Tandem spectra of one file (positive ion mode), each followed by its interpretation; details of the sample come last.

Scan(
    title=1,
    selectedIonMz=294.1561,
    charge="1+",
    peak_list={86.0965: (33, "C5H12N+"), 107.0868: (11, "C8H11+ (C4H13NO7 lost)"), 110.0946: 10, 120.0811: (15, "C8H10N+ (C4H14O7 lost)"), 121.0864: (12, "C5H13O3+ (C7H11NO4 lost)"), 128.1077: (74, "C7H14NO+ (C5H10O6 lost)"), 132.1015: (100, "C6H14NO2+ (C6H10O5 lost)"), 144.1036: (15, "C7H14NO2+ (C5H10O5 lost)"), 158.0592: 9, 162.0784: (12, "C6H12NO4+ (C6H12O3 lost)"), 164.0415: 10, 166.0849: 49, 174.1138: (44, "C8H16NO3+ (C4H8O4 lost)"), 177.1703: 12, 188.0741: 13, 189.0085: 11, 193.9578: 11, 203.0486: 10, 212.1312: (12, "C11H18NO3+ (CH6O4 lost)"), 217.1247: 12, 230.1392: (32, "C11H20NO4+ (CH2O2 + H2O lost)"), 239.0445: 11, 248.1495: (15, "C11H22NO5+ (CH2O2 lost)"), 258.1354: (75, "C12H20NO5+ (2 H2O lost)"), 259.1191: (10, "C12H19O6+ (H2O + NH3 lost)"), 265.0638: 13, 276.1461: (81, "C12H22NO6+ (H2O lost)"), 294.1567: (63, "precursor")}
)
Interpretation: Ion C12H24NO7+, likely [M+H]+ of C12H23NO7; structure open. Estimated probability 0.98. RT 0.5 min.
Possible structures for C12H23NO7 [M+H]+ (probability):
CC(C)CC(NC1OC(CO)C(O)C(O)C1O)C(=O)O, p=0.09
CC(C)CC(NC(C=O)C(O)C(O)C(O)CO)C(=O)O, p=0.04
none of these, p=0.87

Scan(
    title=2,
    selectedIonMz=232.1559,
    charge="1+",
    peak_list={84.9598: 6, 85.0286: (37, "C4H5O2+ (C7H17NO2 lost)"), 86.0979: (6, "C5H12N+ (C6H10O4 lost)"), 130.0650: (3, "C9H8N+ (C2H14O4 lost)"), 132.0476: 2, 143.9998: 5, 144.1012: 5, 162.0643: 7, 166.9965: 2, 168.0475: 3, 172.0922: 4, 173.0826: (22, "C8H13O4+ (C3H9N lost)"), 174.0867: 3, 180.0202: 2, 187.0305: 3, 188.0597: 3, 189.9357: 4, 190.9598: 3, 199.1036: 5, 207.0582: 4, 232.1568: (100, "precursor")}
)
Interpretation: Level 3: CAR 4:0 | C11H21NO4 | [M+H]+. RT 1.5 min.

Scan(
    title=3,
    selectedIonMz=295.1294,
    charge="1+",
    peak_list={76.0256: 6, 80.0230: 7, 84.0460: (9, "C4H6NO+"), 97.0995: 6, 101.0577: 5, 103.0555: (6, "C8H7+ (C6H12N2O5 lost)"), 108.0561: 7, 120.0626: 12, 120.0823: (89, "C8H10N+ (C6H9NO5 lost)"), 121.1085: 6, 123.1164: 10, 127.0329: 5, 130.0536: 12, 136.0746: 10, 165.9169: 9, 166.0873: (100, "C9H12NO2+ (C5H7NO3 lost)"), 166.1374: 6, 167.0870: 6, 176.0418: 5, 186.0919: (18, "C12H12NO+ (C2H7NO4 lost)"), 193.1400: 16, 232.0910: 14, 247.2453: 5, 251.0413: 6, 254.2515: 6, 278.1041: (11, "C14H16NO5+ (NH3 lost)"), 293.1934: 19, 295.1299: (65, "precursor")}
)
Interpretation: Level 3: C14H18N2O5 | [M+H]+ | Glutamylphenylalanine or isomer | NC(CCC(=O)NC(Cc1ccccc1)C(=O)O)C(=O)O. (Organic acids and derivatives / Carboxylic acids and derivatives). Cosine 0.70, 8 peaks. RT 1.7 min.

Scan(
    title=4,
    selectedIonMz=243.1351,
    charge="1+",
    peak_list={83.0626: 4, 84.0459: (17, "C4H6NO+ (C7H13NO3 lost)"), 88.9352: 4, 95.0856: (5, "C7H11+ (C4H8N2O4 lost)"), 97.0658: (9, "C6H9O+ (C5H10N2O3 lost)"), 101.0726: (4, "C4H9N2O+ (C7H10O3 lost)"), 112.0529: 5, 114.0928: (9, "C6H12NO+ (C5H7NO3 lost)"), 123.1182: (7, "C9H15+ (C2H4N2O4 lost)"), 129.0676: (7, "C5H9N2O2+ (C6H10O2 lost)"), 130.0504: (100, "C5H8NO3+ (C6H11NO lost)"), 132.0574: 4, 133.9773: 3, 145.0841: 4, 147.0766: (21, "C5H11N2O3+ (C6H8O lost)"), 148.0580: 4, 154.0563: 5, 159.9728: 4, 167.0658: 4, 173.1231: 5, 178.9496: 4, 193.1386: 4, 203.1116: 4, 215.1479: 4, 216.0018: 4, 221.0102: 4, 225.1246: (7, "C11H17N2O3+ (H2O lost)"), 243.1329: (32, "precursor")}
)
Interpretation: Ion C11H19N2O4+, likely [M+H]+ of C11H18N2O4; structure open. Estimated probability 0.91. RT 1.9 min.

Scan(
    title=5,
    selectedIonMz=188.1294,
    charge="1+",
    peak_list={79.0542: (5, "C6H7+ (C3H11NO3 lost)"), 83.0850: 3, 97.1009: (7, "C7H13+ (C2H5NO3 lost)"), 107.0871: (8, "C8H11+ (CH7NO3 lost)"), 124.1126: (8, "C8H14N+ (CH2O2 + H2O lost)"), 125.0971: (8, "C8H13O+ (CH5NO2 lost)"), 135.0813: (8, "C9H11O+ (2 H2O + NH3 lost)"), 142.1226: (9, "C8H16NO+ (CH2O2 lost)"), 152.1077: (14, "C9H14NO+ (2 H2O lost)"), 153.0916: (9, "C9H13O2+ (H2O + NH3 lost)"), 170.1187: (100, "C9H16NO2+ (H2O lost)"), 171.1221: 11, 188.1265: 4}
)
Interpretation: Ion C9H18NO3+, likely [M+H]+ of C9H17NO3; structure open. Likely class: Fatty Acyls. Estimated probability 0.95. RT 2.2 min.
Possible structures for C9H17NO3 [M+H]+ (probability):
9-amino-9-oxononanoic acid, NC(=O)CCCCCCCC(=O)O, p=0.24
3-(2-amino-2-oxoethyl)-5-methylhexanoic acid, CC(C)CC(CC(N)=O)CC(=O)O, p=0.05
none of these, p=0.71

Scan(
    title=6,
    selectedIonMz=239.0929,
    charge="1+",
    peak_list={128.0779: 3, 133.0659: 4, 147.0435: 3, 147.0822: (9, "C10H11O+ (C2H4O4 lost)"), 165.0545: (12, "C9H9O3+ (C3H6O2 lost)"), 175.0778: (4, "C11H11O2+ (CH2O2 + H2O lost)"), 177.0896: 5, 178.0630: 7, 179.0483: 3, 179.0723: (80, "C10H11O3+ (C2H4O2 lost)"), 193.0879: (92, "C11H13O3+ (CH2O2 lost)"), 194.0871: 5, 221.0808: (16, "C12H13O4+ (H2O lost)"), 239.0923: (100, "precursor")}
)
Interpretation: Ion C12H15O5+, likely [M+H]+ of C12H14O5; structure open. Estimated probability 0.78. RT 2.6 min.
Possible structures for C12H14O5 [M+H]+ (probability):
3-carboxy-4-methyl-5-propylene-2-furanpropanoic acid, CC=Cc1oc(CCC(=O)O)c(C(=O)O)c1C, p=0.22
3,4-dimethyl-5-carboxyethyl-2-furanacrylic acid, Cc1c(C=CC(=O)O)oc(CCC(=O)O)c1C, p=0.05
none of these, p=0.73

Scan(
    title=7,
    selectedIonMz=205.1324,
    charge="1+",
    peak_list={143.0016: 1, 145.0666: 1, 163.1171: 1, 172.0881: 1, 178.1206: (15, "C9H17NNaO+ (HCN lost)"), 179.1268: 2, 196.1312: 3, 205.1331: (100, "precursor")}
)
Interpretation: Composition C10H18N2NaO+; not identified further. Estimated probability 0.94. RT 3.1 min.

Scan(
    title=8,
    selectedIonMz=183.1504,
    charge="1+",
    peak_list={141.9598: 4, 156.1394: (100, "C9H18NO+ (HCN lost)"), 157.1422: 11, 183.1510: (73, "precursor")}
)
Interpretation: Ion C10H19N2O+, likely [M+H]+ of C10H18N2O; structure open. Estimated probability 0.99. RT 3.1 min.

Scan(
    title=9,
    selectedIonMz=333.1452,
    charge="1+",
    peak_list={161.0702: 5, 183.0909: 7, 187.0866: (6, "C11H11N2O+ (C6H10O4 lost)"), 190.1254: 4, 199.0931: 5, 199.1246: 4, 202.0356: 4, 211.0877: (7, "C13H11N2O+ (C4H10O4 lost)"), 212.0929: (13, "C10H14NO4+ (C7H7NO lost)"), 225.0678: 5, 227.0835: (10, "C13H11N2O2+ (C4H10O3 lost)"), 227.1193: (11, "C14H15N2O+ (C3H6O4 lost)"), 228.1218: 5, 233.1076: (5, "C16H13N2+ (CH8O5 lost)"), 238.0959: 6, 239.0790: 5, 240.0897: (15, "C11H14NO5+ (C6H7N lost)"), 241.0953: 10, 242.1037: (5, "C11H16NO5+ (C6H5N lost)"), 249.1460: 4, 255.1133: (99, "C15H15N2O2+ (C2H6O3 lost)"), 256.1170: 20, 283.1086: (14, "C16H15N2O3+ (CH6O2 lost)"), 301.0780: 5, 301.1197: (100, "C16H17N2O4+ (CH4O lost)"), 302.1223: 10, 315.1308: 4, 331.2080: 19}
)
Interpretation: Ion C17H21N2O5+, likely [M+H]+ of C17H20N2O5; structure open. Estimated probability 0.94. RT 3.2 min.

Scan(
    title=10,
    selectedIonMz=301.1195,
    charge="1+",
    peak_list={129.0718: (4, "C10H9+ (C6H8N2O4 lost)"), 147.0720: 3, 155.0859: 4, 157.0914: 5, 167.0748: 6, 168.0826: (5, "C12H10N+ (C4H7NO4 lost)"), 170.0853: 7, 183.0913: 4, 184.1005: 10, 197.0704: (5, "C12H9N2O+ (C4H8O3 lost)"), 198.0801: 9, 210.0911: (8, "C14H12NO+ (C2H5NO3 lost)"), 211.0909: 10, 212.1069: (8, "C14H14NO+ (C2H3NO3 lost)"), 225.0647: 8, 225.1075: 4, 227.1209: (18, "C14H15N2O+ (C2H2O3 lost)"), 240.0914: 23, 241.0989: (35, "C14H13N2O2+ (C2H4O2 lost)"), 255.1146: (100, "C15H15N2O2+ (CH2O2 lost)"), 256.1132: 9, 257.1295: (4, "C15H17N2O2+ (CO2 lost)"), 261.0888: (4, "C13H13N2O4+ (C3H4 lost)"), 283.1079: (71, "C16H15N2O3+ (H2O lost)"), 283.2343: 3, 284.1165: 12, 299.2955: 5, 301.1204: (92, "precursor")}
)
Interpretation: Composition C16H17N2O4+; not identified further. Estimated probability 0.98. RT 3.4 min.

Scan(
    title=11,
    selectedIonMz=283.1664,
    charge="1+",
    peak_list={117.0702: (9, "C9H9+ (C5H14N2O4 lost)"), 119.0857: (6, "C9H11+ (C5H12N2O4 lost)"), 131.0857: (5, "C10H11+ (C4H12N2O4 lost)"), 147.0823: (4, "C10H11O+ (C4H12N2O3 lost)"), 159.1170: (55, "C12H15+ (C2H8N2O4 lost)"), 160.1191: 9, 163.0759: (47, "C10H11O2+ (C4H12N2O2 lost)"), 205.1239: (100, "C13H17O2+ (CH6N2O2 lost)"), 206.1266: 9, 265.1506: 4}
)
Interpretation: Ion C14H23N2O4+, likely [M+NH4]+ of C14H19NO4; structure open. Estimated probability 0.92. RT 3.5 min.

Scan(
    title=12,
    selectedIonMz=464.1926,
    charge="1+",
    peak_list={137.0604: (9, "C8H9O2+"), 143.0524: 4, 171.0457: (4, "C11H7O2+"), 188.0473: 5, 203.0715: (46, "C12H11O3+"), 204.0759: 8, 205.0768: 4, 288.1610: (100, "C17H22NO3+ (C6H8O6 lost)"), 289.1650: 21, 290.1733: 4, 464.1935: (52, "precursor")}
)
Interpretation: Ion C23H30NO9+, likely [M+H]+ of C23H29NO9; structure open. Estimated probability 0.96. RT 3.6 min.
Possible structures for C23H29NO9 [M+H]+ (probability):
COc1cc(C=CC=CC(=O)N2CCCCC2)ccc1OC1OC(C(=O)O)C(O)C(O)C1O (in silico), p=0.21
COc1ccc(C=CC=CC(=O)N2CCCCC2)cc1OC1OC(C(=O)O)C(O)C(O)C1O (in silico), p=0.03
none of these, p=0.76

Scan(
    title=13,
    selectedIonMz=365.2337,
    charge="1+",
    peak_list={135.1146: 8, 136.0784: 14, 159.1183: (18, "C12H15+"), 175.1129: (18, "C12H15O+ (C9H18O4 lost)"), 185.1041: 18, 188.1507: 9, 197.1332: (10, "C15H17+ (C6H16O5 lost)"), 200.0043: 8, 201.0903: 10, 207.0177: 9, 213.1250: 9, 224.1534: 9, 226.9098: 8, 261.0229: 9, 269.1907: (17, "C19H25O+ (C2H8O4 lost)"), 281.1921: (10, "C20H25O+ (CH8O4 lost)"), 283.2130: 12, 293.1906: (17, "C21H25O+ (H8O4 lost)"), 299.2052: 15, 311.2039: (19, "C21H27O2+ (3 H2O lost)"), 317.2171: 18, 329.2134: (51, "C21H29O3+ (2 H2O lost)"), 330.2224: 17, 331.2153: 11, 339.2271: 10, 347.2222: (100, "C21H31O4+ (H2O lost)"), 348.2175: 14, 350.0842: 10}
)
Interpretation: Composition C21H33O5+; not identified further. Estimated probability 0.98. RT 3.6 min.
Possible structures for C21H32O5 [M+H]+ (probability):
18-Hydroxy-11-dehydrotetrahydrocorticosterone, CC12CCC(O)CC1CCC1C2C(=O)CC2(CO)C(C(=O)CO)CCC12, p=0.06
Tetrahydrocortisone, CC12CCC(O)CC1CCC1C2C(=O)CC2(C)C1CCC2(O)C(=O)CO, p=0.04
none of these, p=0.90

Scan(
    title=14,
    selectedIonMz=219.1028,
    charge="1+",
    peak_list={107.0500: (2, "C7H7O+ (C6H8O2 lost)"), 116.0631: 2, 117.0700: (6, "C9H9+ (C4H6O3 lost)"), 129.0705: 1, 130.0801: 2, 131.0866: 1, 143.0887: 1, 145.0674: 2, 145.1021: (17, "C11H13+ (C2H2O3 lost)"), 146.0742: 3, 146.1045: 4, 153.0696: (2, "C12H9+ (CH6O3 lost)"), 154.0752: 1, 155.0864: (20, "C12H11+ (CH2O2 + H2O lost)"), 156.0889: 3, 158.0729: 2, 163.0762: (19, "C10H11O2+ (C3H4O lost)"), 164.0804: 4, 173.0973: (39, "C12H13O+ (CH2O2 lost)"), 174.1006: 5, 191.1071: (11, "C12H15O2+ (CO lost)"), 192.1110: 2, 201.0916: 1, 219.1031: (100, "precursor")}
)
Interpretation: Composition C13H15O3+; not identified further. Likely class: Phenylpropanoic acids. Estimated probability 1.00. RT 3.7 min.

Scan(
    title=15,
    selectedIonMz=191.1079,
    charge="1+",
    peak_list={91.0553: (6, "C7H7+ (C5H8O2 lost)"), 107.0497: (9, "C7H7O+ (C5H8O lost)"), 115.0546: (5, "C9H7+ (C3H8O2 lost)"), 117.0703: (37, "C9H9+ (C3H6O2 lost)"), 118.0776: 8, 119.0868: (6, "C9H11+ (C3H4O2 lost)"), 145.1019: (70, "C11H13+ (CH2O2 lost)"), 146.1073: 10, 163.0765: (43, "C10H11O2+ (C2H4 lost)"), 164.0820: 5, 191.1080: (100, "precursor")}
)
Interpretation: Composition C12H15O2+; not identified further. May be an in-source fragment. Estimated probability 1.00. RT 3.7 min.

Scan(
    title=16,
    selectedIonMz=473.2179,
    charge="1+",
    peak_list={117.0701: (6, "C9H9+"), 145.1016: (21, "C11H13+"), 163.0757: (17, "C10H11O2+"), 173.0960: (5, "C12H13O+"), 191.1077: (100, "C12H15O2+"), 192.1116: 14, 219.1030: (72, "C13H15O3+"), 220.1068: 10}
)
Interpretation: Composition C26H33O8+; not identified further. Likely class: Phenylpropanoic acids. Estimated probability 0.98. RT 3.7 min.

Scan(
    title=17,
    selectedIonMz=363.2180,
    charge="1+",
    peak_list={121.0655: (12, "C8H9O+"), 131.0862: (4, "C10H11+"), 133.1021: 3, 135.0818: (3, "C9H11O+"), 143.0857: (5, "C11H11+"), 147.1167: (6, "C11H15+"), 155.0844: 3, 159.0828: (3, "C11H11O+"), 159.1196: 3, 161.0933: 2, 163.1106: 4, 169.1013: (3, "C13H13+ (C8H18O5 lost)"), 171.0810: 2, 171.1163: (4, "C13H15+ (C8H16O5 lost)"), 183.1194: (4, "C14H15+ (C7H16O5 lost)"), 213.1325: 3, 226.1395: 2, 251.1447: (2, "C18H19O+ (C3H12O4 lost)"), 267.1774: (6, "C19H23O+ (C2H8O4 lost)"), 268.1774: 3, 269.1872: 3, 291.1802: 2, 297.1892: (4, "C20H25O2+ (CH6O3 lost)"), 309.1873: (8, "C21H25O2+ (3 H2O lost)"), 327.1976: (12, "C21H27O3+ (2 H2O lost)"), 328.2008: 6, 345.2092: (6, "C21H29O4+ (H2O lost)"), 363.2171: (100, "precursor")}
)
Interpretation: Formula C21H30O5, ion [M+H]+. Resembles Hydrocortisone (CC12CCC(=O)C=C1CCC1C2C(O)CC2(C)C1CCC2(O)C(=O)CO) but not peak for peak; possibly an isomer. Compound class: Lipids and lipid-like molecules > Steroids and steroid derivatives. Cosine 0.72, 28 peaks. RT 3.7 min.

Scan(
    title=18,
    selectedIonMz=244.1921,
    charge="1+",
    peak_list={93.0698: (6, "C7H9+ (C6H17NO3 lost)"), 96.9369: 3, 97.1007: (4, "C7H13+ (C6H13NO3 lost)"), 104.1102: 3, 107.0830: 6, 123.1163: (7, "C9H15+ (C4H11NO3 lost)"), 124.1156: 3, 131.0870: 3, 133.0074: 3, 137.1316: 3, 139.1099: 5, 147.1187: 3, 163.1473: 12, 167.1138: 4, 170.1864: 4, 173.1061: 4, 180.1765: (23, "C12H22N+ (CH2O2 + H2O lost)"), 181.1659: 7, 198.1821: 5, 208.1709: (5, "C13H22NO+ (2 H2O lost)"), 209.1534: (5, "C13H21O2+ (H2O + NH3 lost)"), 209.1769: 8, 225.0350: 3, 226.1811: (100, "C13H24NO2+ (H2O lost)"), 227.1839: 11, 244.1919: (3, "precursor")}
)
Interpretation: Ion C13H26NO3+, likely [M+H]+ of C13H25NO3; structure open. Estimated probability 0.92. RT 4.4 min.

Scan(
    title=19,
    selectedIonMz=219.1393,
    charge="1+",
    peak_list={105.0692: 3, 115.0541: (4, "C9H7+ (C5H12O2 lost)"), 117.0703: (22, "C9H9+ (C5H10O2 lost)"), 121.0654: (15, "C8H9O+ (C6H10O lost)"), 131.0863: (7, "C10H11+ (C4H8O2 lost)"), 145.0647: (7, "C10H9O+ (C4H10O lost)"), 159.1179: (100, "C12H15+ (C2H4O2 lost)"), 160.1242: 12, 177.0934: (50, "C11H13O2+ (C3H6 lost)"), 178.0942: 4, 200.1323: 4, 219.1392: (45, "precursor")}
)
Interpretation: Composition C14H19O2+; not identified further. Estimated probability 1.00. RT 4.6 min.

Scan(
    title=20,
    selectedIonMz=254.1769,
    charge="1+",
    peak_list={117.0734: 7, 121.0643: (9, "C8H9O+ (C6H15NO2 lost)"), 145.0669: 3, 159.0947: 4, 159.1182: (58, "C12H15+ (C2H9NO3 lost)"), 160.1193: 8, 177.0931: (37, "C11H13O2+ (C3H11NO lost)"), 191.1095: (4, "C12H15O2+ (C2H9NO lost)"), 219.1394: (100, "C14H19O2+ (H2O + NH3 lost)"), 220.1414: 7, 236.1652: 3, 254.1780: (12, "precursor")}
)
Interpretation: Ion C14H24NO3+, likely [M+NH4]+ of C14H20O3; structure open. Likely class: Prenol lipids. Estimated probability 0.97. RT 4.6 min.

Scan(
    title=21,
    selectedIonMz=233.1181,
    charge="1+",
    peak_list={91.0543: (3, "C7H7+ (C7H10O3 lost)"), 112.9938: 3, 115.0524: 8, 117.0709: (19, "C9H9+ (C5H8O3 lost)"), 118.0816: 4, 121.0650: (6, "C8H9O+ (C6H8O2 lost)"), 126.9638: 3, 130.0797: 6, 133.0648: 4, 143.0837: 3, 145.1018: (38, "C11H13+ (C3H4O3 lost)"), 151.0842: 3, 153.0665: 5, 154.0779: 6, 155.0856: (13, "C12H11+ (C2H6O3 lost)"), 158.0762: 6, 173.0154: 3, 173.0979: (100, "C12H13O+ (C2H4O2 lost)"), 174.1017: 19, 174.9944: 3, 177.0935: (29, "C11H13O2+ (C3H4O lost)"), 205.1250: (20, "C13H17O2+ (CO lost)"), 233.1208: (78, "precursor")}
)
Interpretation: Level 3: related to the [M+H-H2O]+ ion of Ibuprofen carboxy acid, CC(Cc1ccc(C(C)C(=O)O)cc1)C(=O)O, with +CH2 (+14.0157 Da). That gives C14H17O3+. The link is tentative. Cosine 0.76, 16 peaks. RT 4.7 min.

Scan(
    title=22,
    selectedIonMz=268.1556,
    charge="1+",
    peak_list={117.0707: (7, "C9H9+ (C5H13NO4 lost)"), 121.0631: 4, 145.1010: (19, "C11H13+ (C3H9NO4 lost)"), 173.0956: (24, "C12H13O+ (C2H9NO3 lost)"), 174.1023: 4, 177.0910: (11, "C11H13O2+ (C3H9NO2 lost)"), 191.1090: (21, "C12H15O2+ (C2H7NO2 lost)"), 205.1236: (29, "C13H17O2+ (CH5NO2 lost)"), 209.1130: 4, 233.0902: 5, 233.1193: (100, "C14H17O3+ (H2O + NH3 lost)"), 234.1217: 17, 251.1302: (15, "C14H19O4+ (NH3 lost)"), 252.1345: 6, 268.1545: (17, "precursor")}
)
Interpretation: Ion C14H22NO4+, likely [M+NH4]+ of C14H18O4; structure open. Estimated probability 0.97. RT 4.7 min.
Possible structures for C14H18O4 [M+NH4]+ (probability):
COC(=O)C(C)c1ccc(CC(C)C(=O)O)cc1 (in silico), p=0.17
none of these, p=0.83

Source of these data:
Organism: Homo sapiens
MS platform: maXis 4G
Preparation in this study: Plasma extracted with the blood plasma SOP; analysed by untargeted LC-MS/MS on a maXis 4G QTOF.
Material: blood plasma
Clinical group: healthy
Project: Nobel twin study blood plasma
